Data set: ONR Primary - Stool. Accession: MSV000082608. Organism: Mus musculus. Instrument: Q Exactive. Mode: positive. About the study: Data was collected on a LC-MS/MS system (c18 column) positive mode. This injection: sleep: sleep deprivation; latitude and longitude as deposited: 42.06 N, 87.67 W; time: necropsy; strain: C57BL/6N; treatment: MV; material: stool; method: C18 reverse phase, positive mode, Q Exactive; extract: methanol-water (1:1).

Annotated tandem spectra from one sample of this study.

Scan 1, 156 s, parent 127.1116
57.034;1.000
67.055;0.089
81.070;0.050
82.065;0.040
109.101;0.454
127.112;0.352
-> Likely formula C8H14O ([M+H]+, ion C8H15O+). Class: Organooxygen compounds.
Fragment ions: 57.034 = C3H5O+; 67.055 = C5H7+; 81.070 = C6H9+; 109.101 = C8H13+; 127.112 = C8H15O+ precursor
Candidates for C8H14O [M+H]+, with the chance of each: octenal, CCCCCC=CC=O: 0.48; oct-6-en-3-one, CC=CCCC(=O)CC: 0.07; 5-methylhept-2-enal, CCC(C)CC=CC=O: 0.03; something else: 0.42

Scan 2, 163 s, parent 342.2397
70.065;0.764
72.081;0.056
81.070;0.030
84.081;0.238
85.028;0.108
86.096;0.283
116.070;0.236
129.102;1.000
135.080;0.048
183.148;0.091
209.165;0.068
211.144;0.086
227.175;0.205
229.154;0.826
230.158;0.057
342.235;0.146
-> Likely formula C17H31N3O4 ([M+H]+, ion C17H32N3O4+).
Fragment ions: 70.065 = C4H8N+; 72.081 = C4H10N+; 84.081 = C5H10N+; 85.028 = C4H5O2+; 86.096 = C5H12N+; 116.070 = C5H10NO2+; 129.102 = C6H13N2O+; 135.080 = C9H11O+; 183.148 = C10H19N2O+; 209.165 = C12H21N2O+; 211.144 = C11H19N2O2+; 227.175 = C12H23N2O2+; 229.154 = C11H21N2O3+; 342.235 = C17H32N3O4+ precursor
Candidates for C17H31N3O4 [M+H]+, with the chance of each: Ile-Ile-Pro, CCC(C)C(N)C(=O)NC(C(=O)N1CCCC1C(=O)O)C(C)CC: 0.09; Ile-Leu-Pro, CCC(C)C(N)C(=O)NC(CC(C)C)C(=O)N1CCCC1C(=O)O: 0.05; Leu-Ile-Pro, CCC(C)C(NC(=O)C(N)CC(C)C)C(=O)N1CCCC1C(=O)O: 0.05; Leu-Leu-Pro, CC(C)CC(N)C(=O)NC(CC(C)C)C(=O)N1CCCC1C(=O)O: 0.04; something else: 0.77

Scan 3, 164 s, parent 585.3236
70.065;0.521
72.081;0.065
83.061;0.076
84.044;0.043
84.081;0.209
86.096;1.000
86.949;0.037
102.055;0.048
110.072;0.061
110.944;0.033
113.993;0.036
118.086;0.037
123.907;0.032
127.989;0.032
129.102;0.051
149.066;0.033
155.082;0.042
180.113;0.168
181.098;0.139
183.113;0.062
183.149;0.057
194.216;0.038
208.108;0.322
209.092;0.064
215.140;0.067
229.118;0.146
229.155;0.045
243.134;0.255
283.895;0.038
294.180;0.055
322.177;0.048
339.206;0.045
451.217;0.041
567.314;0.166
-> Likely formula C26H44N6O9 ([M+H]+, ion C26H45N6O9+).
Fragment ions: 70.065 = C4H8N+; 72.081 = C4H10N+; 83.061 = C4H7N2+; 84.044 = C4H6NO+; 84.081 = C5H10N+; 86.096 = C5H12N+; 102.055 = C4H8NO2+; 110.072 = C5H8N3+; 129.102 = C6H13N2O+; 155.082 = C7H11N2O2+; 180.113 = C9H14N3O+; 181.098 = C9H13N2O2+; 183.113 = C9H15N2O2+; 183.149 = C10H19N2O+; 208.108 = C10H14N3O2+; 209.092 = C10H13N2O3+; 229.118 = C10H17N2O4+; 229.155 = C11H21N2O3+; 294.180 = C15H24N3O3+; 451.217 = C21H31N4O7+; 567.314 = C26H43N6O8+
Candidates for C26H44N6O9 [M+H]+, with the chance of each: CC(C)CC(NC(=O)C1CCCN1C(=O)C(N)CCC(N)=O)C(=O)NC(CCC(=O)O)C(=O)NC(C(=O)O)C(C)C (in silico): 0.15; something else: 0.85

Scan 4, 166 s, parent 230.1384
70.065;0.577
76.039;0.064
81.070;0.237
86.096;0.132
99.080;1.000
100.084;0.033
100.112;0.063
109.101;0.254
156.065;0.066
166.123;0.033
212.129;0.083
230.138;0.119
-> Ion formula C11H20NO4+; adduct and structure open.
Fragment ions: 70.065 = C4H8N+; 76.039 = C2H6NO2+; 81.070 = C6H9+; 86.096 = C5H12N+; 99.080 = C6H11O+; 100.112 = C6H14N+; 109.101 = C8H13+; 156.065 = C7H10NO3+; 212.129 = C11H18NO3+; 230.138 = C11H20NO4+ precursor

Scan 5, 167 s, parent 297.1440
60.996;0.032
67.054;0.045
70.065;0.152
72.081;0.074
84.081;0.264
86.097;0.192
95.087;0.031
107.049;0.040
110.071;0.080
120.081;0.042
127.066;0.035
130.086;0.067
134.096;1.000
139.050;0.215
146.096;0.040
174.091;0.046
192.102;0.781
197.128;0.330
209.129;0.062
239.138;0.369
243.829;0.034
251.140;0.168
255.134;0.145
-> Likely formula C14H20N2O5 ([M+H]+, ion C14H21N2O5+). Class: Carboxylic acids and derivatives.
Fragment ions: 67.054 = C5H7+; 70.065 = C4H8N+; 72.081 = C4H10N+; 84.081 = C5H10N+; 86.097 = C5H12N+; 107.049 = C7H7O+; 120.081 = C8H10N+; 130.086 = C6H12NO2+; 134.096 = C9H12N+; 139.050 = C6H7N2O2+; 146.096 = C10H12N+; 174.091 = C11H12NO+; 192.102 = C11H14NO2+; 197.128 = C10H17N2O2+; 209.129 = C11H17N2O2+; 239.138 = C12H19N2O3+; 251.140 = C13H19N2O3+; 255.134 = C12H19N2O4+
Candidates for C14H20N2O5 [M+H]+, with the chance of each: CC(=O)NC(CCCCn1cccc1C(=O)CO)C(=O)O (in silico): 0.11; CC(=O)NC(CCCCn1c(C=O)ccc1CO)C(=O)O (in silico): 0.03; something else: 0.86

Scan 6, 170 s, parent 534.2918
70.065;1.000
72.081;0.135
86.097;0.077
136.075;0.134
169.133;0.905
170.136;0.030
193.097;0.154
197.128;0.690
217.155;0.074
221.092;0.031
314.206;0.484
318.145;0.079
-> Likely formula C26H39N5O7 ([M+H]+, ion C26H40N5O7+).
Fragment ions: 70.065 = C4H8N+; 72.081 = C4H10N+; 86.097 = C5H12N+; 136.075 = C8H10NO+; 169.133 = C9H17N2O+; 193.097 = C10H13N2O2+; 197.128 = C10H17N2O2+; 217.155 = C10H21N2O3+; 314.206 = C15H28N3O4+; 318.145 = C16H20N3O4+
Candidates for C26H39N5O7 [M+H]+, with the chance of each: CC(C)C(NC(=O)C(NC(=O)C1CCCN1C(=O)C(Cc1ccc(O)cc1)NC(=O)CN)C(C)C)C(=O)O (in silico): 0.19; something else: 0.81

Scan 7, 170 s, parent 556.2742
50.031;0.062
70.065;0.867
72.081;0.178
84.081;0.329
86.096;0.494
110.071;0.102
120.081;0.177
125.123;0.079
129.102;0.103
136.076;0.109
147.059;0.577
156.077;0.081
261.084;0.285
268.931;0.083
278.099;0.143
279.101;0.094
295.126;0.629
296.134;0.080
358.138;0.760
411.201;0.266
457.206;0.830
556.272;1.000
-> Likely formula C26H39N5O7 ([M+Na]+, ion C26H39N5NaO7+). Class: Polypeptides.
Fragment ions: 70.065 = C4H8N+; 72.081 = C4H10N+; 84.081 = C5H10N+; 86.096 = C5H12N+; 110.071 = C5H8N3+; 120.081 = C8H10N+; 129.102 = C6H13N2O+; 136.076 = C8H10NO+; 156.077 = C6H10N3O2+; 261.084 = C11H14N2NaO4+; 279.101 = C18H15O3+; 295.126 = C12H20N2NaO5+; 296.134 = C10H19N5NaO4+; 358.138 = C16H21N3NaO5+; 457.206 = C21H30N4NaO6+; 556.272 = C26H39N5NaO7+ precursor

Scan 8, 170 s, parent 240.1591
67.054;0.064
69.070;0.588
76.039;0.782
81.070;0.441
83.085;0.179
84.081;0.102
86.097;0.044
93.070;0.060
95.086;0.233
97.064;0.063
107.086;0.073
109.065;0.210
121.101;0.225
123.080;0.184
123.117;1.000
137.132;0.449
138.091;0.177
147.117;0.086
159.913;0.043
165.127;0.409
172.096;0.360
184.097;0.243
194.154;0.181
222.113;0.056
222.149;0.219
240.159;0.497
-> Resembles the [M+H-H2O]+ spectrum of 3-hydroxynonanoyl glycine (CCCCCCC(O)CC(=O)NCC(=O)O, m/z 214.1438); the precursor differs by +C2H2. That gives C13H22NO3+. Treat the relationship as a lead only.
Fragment ions: 67.054 = C5H7+; 69.070 = C5H9+; 76.039 = C2H6NO2+; 81.070 = C6H9+; 83.085 = C6H11+; 86.097 = C5H12N+; 93.070 = C7H9+; 95.086 = C7H11+; 97.064 = C6H9O+; 107.086 = C8H11+; 109.065 = C7H9O+; 121.101 = C9H13+; 123.080 = C8H11O+; 123.117 = C9H15+; 137.132 = C10H17+; 138.091 = C8H12NO+; 147.117 = C11H15+; 165.127 = C11H17O+; 194.154 = C12H20NO+; 222.149 = C13H20NO2+; 240.159 = C13H22NO3+ precursor

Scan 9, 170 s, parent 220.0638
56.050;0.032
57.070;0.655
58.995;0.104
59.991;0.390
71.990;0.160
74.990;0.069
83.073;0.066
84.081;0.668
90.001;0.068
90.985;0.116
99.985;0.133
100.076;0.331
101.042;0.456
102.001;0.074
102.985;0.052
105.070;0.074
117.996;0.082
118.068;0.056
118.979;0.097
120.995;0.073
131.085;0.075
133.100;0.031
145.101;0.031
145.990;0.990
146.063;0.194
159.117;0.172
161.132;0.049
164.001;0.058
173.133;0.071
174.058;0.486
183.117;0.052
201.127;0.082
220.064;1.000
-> Likely formula C8H13NO4S ([M+H]+, ion C8H14NO4S+).
Fragment ions: 57.070 = C4H9+; 58.995 = C2H3S+; 59.991 = CH2NS+; 71.990 = C2H2NS+; 74.990 = C2H3OS+; 84.081 = C5H10N+; 90.001 = C2H4NOS+; 90.985 = C2H3O2S+; 99.985 = C3H2NOS+; 100.076 = C5H10NO+; 101.042 = C5H9S+; 102.001 = C3H4NOS+; 102.985 = C3H3O2S+; 105.070 = C8H9+; 117.996 = C3H4NO2S+; 118.068 = C5H12NS+; 118.979 = C3H3O3S+; 120.995 = C3H5O3S+; 145.990 = C4H4NO3S+; 146.063 = C6H12NOS+; 164.001 = C4H6NO4S+; 174.058 = C7H12NO2S+; 220.064 = C8H14NO4S+ precursor

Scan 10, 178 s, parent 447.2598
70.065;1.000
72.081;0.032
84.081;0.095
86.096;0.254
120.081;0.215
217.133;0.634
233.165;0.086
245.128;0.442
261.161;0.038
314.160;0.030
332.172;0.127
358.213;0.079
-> Likely formula C23H34N4O5 ([M+H]+, ion C23H35N4O5+).
Fragment ions: 70.065 = C4H8N+; 84.081 = C5H10N+; 86.096 = C5H12N+; 120.081 = C8H10N+; 217.133 = C13H17N2O+; 233.165 = C14H21N2O+; 245.128 = C14H17N2O2+; 332.172 = C18H24N2O4+•; 358.213 = C20H28N3O3+
Candidates for C23H34N4O5 [M+H]+, with the chance of each: CC(C)CC(NC(=O)C(Cc1ccccc1)NC(=O)C1CCCN1)C(=O)NC(C)C(=O)O (in silico): 0.08; CCC(C)C(NC(=O)C(Cc1ccccc1)NC(=O)C1CCCN1)C(=O)NC(C)C(=O)O (in silico): 0.07; something else: 0.85

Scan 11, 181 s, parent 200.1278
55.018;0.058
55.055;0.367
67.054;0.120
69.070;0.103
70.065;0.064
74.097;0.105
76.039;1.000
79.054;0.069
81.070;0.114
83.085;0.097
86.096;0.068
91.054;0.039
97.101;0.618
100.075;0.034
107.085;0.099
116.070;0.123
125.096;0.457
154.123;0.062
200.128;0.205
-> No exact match. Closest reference: 3-hydroxynonanoyl glycine, CCCCCCC(O)CC(=O)NCC(=O)O ([M+H-H2O]+ 214.1438), shifted by -14.0157 (-CH2). That gives C10H18NO3+. The scaffold is a hypothesis.
Fragment ions: 55.018 = C3H3O+; 55.055 = C4H7+; 67.054 = C5H7+; 69.070 = C5H9+; 76.039 = C2H6NO2+; 79.054 = C6H7+; 81.070 = C6H9+; 83.085 = C6H11+; 86.096 = C5H12N+; 97.101 = C7H13+; 107.085 = C8H11+; 116.070 = C5H10NO2+; 125.096 = C8H13O+; 154.123 = C9H16NO+; 200.128 = C10H18NO3+ precursor

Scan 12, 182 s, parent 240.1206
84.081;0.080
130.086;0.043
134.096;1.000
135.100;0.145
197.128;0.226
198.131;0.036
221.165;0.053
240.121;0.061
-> Likely formula C10H19NO4 ([M+Na]+, ion C10H19NNaO4+). Class: Carboxylic acids and derivatives. This ion alone may not settle the call.
Fragment ions: 84.081 = C5H10N+; 130.086 = C6H12NO2+; 134.096 = C9H12N+; 240.121 = C10H19NNaO4+ precursor

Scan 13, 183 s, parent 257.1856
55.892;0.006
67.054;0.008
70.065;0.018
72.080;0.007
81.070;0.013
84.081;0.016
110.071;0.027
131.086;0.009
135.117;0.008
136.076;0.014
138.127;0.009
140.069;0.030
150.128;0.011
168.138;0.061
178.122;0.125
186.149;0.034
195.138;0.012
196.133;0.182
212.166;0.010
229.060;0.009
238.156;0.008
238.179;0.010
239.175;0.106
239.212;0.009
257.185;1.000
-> Ion formula C13H25N2O3+; adduct and structure open.
Fragment ions: 67.054 = C5H7+; 70.065 = C4H8N+; 72.080 = C4H10N+; 81.070 = C6H9+; 84.081 = C5H10N+; 131.086 = C10H11+; 135.117 = C10H15+; 136.076 = C8H10NO+; 138.127 = C9H16N+; 150.128 = C10H16N+; 168.138 = C10H18NO+; 178.122 = C11H16NO+; 186.149 = C10H20NO2+; 195.138 = C12H19O2+; 196.133 = C11H18NO2+; 239.175 = C13H23N2O2+; 257.185 = C13H25N2O3+ precursor

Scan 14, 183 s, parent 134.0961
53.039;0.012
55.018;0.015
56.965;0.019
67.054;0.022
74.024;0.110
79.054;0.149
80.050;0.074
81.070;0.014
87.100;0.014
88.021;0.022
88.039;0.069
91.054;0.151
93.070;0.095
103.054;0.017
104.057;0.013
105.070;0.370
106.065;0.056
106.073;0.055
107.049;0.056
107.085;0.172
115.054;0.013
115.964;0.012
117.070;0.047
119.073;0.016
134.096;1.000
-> Ion formula C9H12N+; adduct and structure open.
Fragment ions: 67.054 = C5H7+; 79.054 = C6H7+; 80.050 = C5H6N+; 91.054 = C7H7+; 93.070 = C7H9+; 103.054 = C8H7+; 105.070 = C8H9+; 106.065 = C7H8N+; 107.085 = C8H11+; 117.070 = C9H9+; 134.096 = C9H12N+ precursor
Candidates, with the chance of each: Tetrahydroisoquinoline, c1ccc2c(c1)CCNC2 as [M+H]+: 0.25; 4-Hydroxyamphetamine, CC(N)Cc1ccc(O)cc1 as [M+H-H2O]+: 0.07; something else: 0.68

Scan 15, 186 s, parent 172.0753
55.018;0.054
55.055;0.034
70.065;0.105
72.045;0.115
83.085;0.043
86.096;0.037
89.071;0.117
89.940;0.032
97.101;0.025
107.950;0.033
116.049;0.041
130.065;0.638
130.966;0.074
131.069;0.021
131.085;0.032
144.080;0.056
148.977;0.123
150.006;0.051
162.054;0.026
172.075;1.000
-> Ion formula C11H10NO+; adduct and structure open.
Fragment ions: 55.018 = C3H3O+; 72.045 = C3H6NO+; 116.049 = C8H6N+; 130.065 = C9H8N+; 144.080 = C10H10N+; 172.075 = C11H10NO+ precursor
Candidates, with the chance of each: Indole-3-propionic acid, O=C(O)CCc1c[nH]c2ccccc12 as [M+H-H2O]+: 0.26; 6,7-dihydro-1H-cyclopenta[f]indol-5-one, O=C1CCc2cc3[nH]ccc3cc21 as [M+H]+: 0.05; 5-methyl-3-oxo-1,2-dihydroindene-4-carbonitrile, Cc1ccc2c(c1C#N)C(=O)CC2 as [M+H]+: 0.03; something else: 0.66

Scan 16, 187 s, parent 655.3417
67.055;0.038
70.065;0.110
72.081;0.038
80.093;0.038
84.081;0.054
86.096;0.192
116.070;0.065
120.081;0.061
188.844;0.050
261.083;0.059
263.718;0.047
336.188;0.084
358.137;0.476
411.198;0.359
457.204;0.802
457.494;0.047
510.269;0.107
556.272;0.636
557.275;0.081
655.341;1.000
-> Likely formula C31H48N6O8 ([M+Na]+, ion C31H48N6NaO8+). Class: Polypeptides.
Fragment ions: 67.055 = C5H7+; 70.065 = C4H8N+; 72.081 = C4H10N+; 84.081 = C5H10N+; 86.096 = C5H12N+; 116.070 = C5H10NO2+; 120.081 = C8H10N+; 336.188 = C12H26N5O6+; 556.272 = C26H39N5NaO7+; 655.341 = C31H48N6NaO8+ precursor

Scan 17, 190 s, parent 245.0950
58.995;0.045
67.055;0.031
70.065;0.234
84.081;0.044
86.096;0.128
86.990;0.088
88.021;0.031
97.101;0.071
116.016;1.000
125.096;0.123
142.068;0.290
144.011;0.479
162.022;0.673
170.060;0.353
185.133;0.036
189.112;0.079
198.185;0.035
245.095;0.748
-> Likely formula C10H16N2O3S ([M+H]+, ion C10H17N2O3S+).
Fragment ions: 58.995 = C2H3S+; 70.065 = C4H8N+; 84.081 = C5H10N+; 86.096 = C5H12N+; 86.990 = C3H3OS+; 97.101 = C7H13+; 116.016 = C4H6NOS+; 125.096 = C8H13O+; 142.068 = C7H12NS+; 144.011 = C5H6NO2S+; 162.022 = C5H8NO3S+; 245.095 = C10H17N2O3S+ precursor

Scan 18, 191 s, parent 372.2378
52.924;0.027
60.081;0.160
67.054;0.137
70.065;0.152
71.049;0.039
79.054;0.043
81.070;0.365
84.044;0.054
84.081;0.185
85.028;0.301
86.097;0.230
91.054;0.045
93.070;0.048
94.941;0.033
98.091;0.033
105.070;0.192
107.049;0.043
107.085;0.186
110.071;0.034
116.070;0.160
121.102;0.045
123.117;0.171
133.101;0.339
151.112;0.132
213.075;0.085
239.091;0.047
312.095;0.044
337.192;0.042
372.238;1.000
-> Lipid: CAR 12:2;O2 (C19H33NO6, [M+H]+).
Fragment ions: 60.081 = C3H10N+; 67.054 = C5H7+; 70.065 = C4H8N+; 71.049 = C4H7O+; 79.054 = C6H7+; 81.070 = C6H9+; 84.044 = C4H6NO+; 84.081 = C5H10N+; 85.028 = C4H5O2+; 86.097 = C5H12N+; 91.054 = C7H7+; 93.070 = C7H9+; 105.070 = C8H9+; 107.049 = C7H7O+; 107.085 = C8H11+; 116.070 = C5H10NO2+; 121.102 = C9H13+; 123.117 = C9H15+; 133.101 = C10H13+; 151.112 = C10H15O+; 213.075 = C10H13O5+; 372.238 = C19H34NO6+ precursor
